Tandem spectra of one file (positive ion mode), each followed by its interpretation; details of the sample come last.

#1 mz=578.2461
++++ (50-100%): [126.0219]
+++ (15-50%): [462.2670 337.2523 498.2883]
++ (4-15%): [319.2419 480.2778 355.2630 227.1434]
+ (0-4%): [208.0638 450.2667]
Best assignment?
Assigned ions: 337.2523 C24H33O+, 126.0219 C2H8NO3S+. The ion is C26H44NO9S2+. Class: Steroids and steroid derivatives. Confidence 1.00. tR 10.5 min.

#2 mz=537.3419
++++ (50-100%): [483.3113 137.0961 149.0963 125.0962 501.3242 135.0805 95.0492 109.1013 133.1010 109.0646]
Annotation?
The ion is C30H49O8+. Confidence 1.00. tR 10.5 min.

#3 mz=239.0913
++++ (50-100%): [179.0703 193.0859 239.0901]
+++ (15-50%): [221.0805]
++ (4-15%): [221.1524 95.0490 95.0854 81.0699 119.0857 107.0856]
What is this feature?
Ion C12H15O5+, likely [M+H]+ of C12H14O5; structure open. Confidence 0.79. tR 10.5 min.
Candidates for C12H14O5 [M+H]+, with the chance of each: 3,4-dimethyl-5-carboxyethyl-2-furanacrylic acid, Cc1c(C=CC(=O)O)oc(CCC(=O)O)c1C (5%); 3-(4-methoxyphenyl)pentanedioic acid, COc1ccc(C(CC(=O)O)CC(=O)O)cc1 (5%); 3-carboxy-4-methyl-5-propylene-2-furanpropanoic acid, CC=Cc1oc(CCC(=O)O)c(C(=O)O)c1C (4%); not listed (86%)

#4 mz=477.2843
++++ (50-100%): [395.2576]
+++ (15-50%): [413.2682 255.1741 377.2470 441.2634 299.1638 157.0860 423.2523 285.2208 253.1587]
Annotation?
Formula only (level 4): C27H40O7, [M+H]+. tR 10.6 min.

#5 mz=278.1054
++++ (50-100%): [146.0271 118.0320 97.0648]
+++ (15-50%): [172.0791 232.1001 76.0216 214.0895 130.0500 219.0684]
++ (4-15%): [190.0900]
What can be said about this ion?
Ion C11H20NO5S+, likely [M+H]+ of C11H19NO5S; structure open. Class: Carboxylic acids and derivatives. Confidence 1.00. tR 10.6 min.
Candidates for C11H19NO5S [M+H]+, with the chance of each: 6-(2-acetamido-2-carboxyethyl)sulfanylhexanoic acid, CC(=O)NC(CSCCCCCC(=O)O)C(=O)O (12%); CCCC(CC(=O)O)SCC(NC(C)=O)C(=O)O (in silico) (12%); not listed (76%)

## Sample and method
Organism: Homo sapiens
This injection: method: LC-MS/MS positive, data-dependent MS2 setting IE1; material: meconium
Title: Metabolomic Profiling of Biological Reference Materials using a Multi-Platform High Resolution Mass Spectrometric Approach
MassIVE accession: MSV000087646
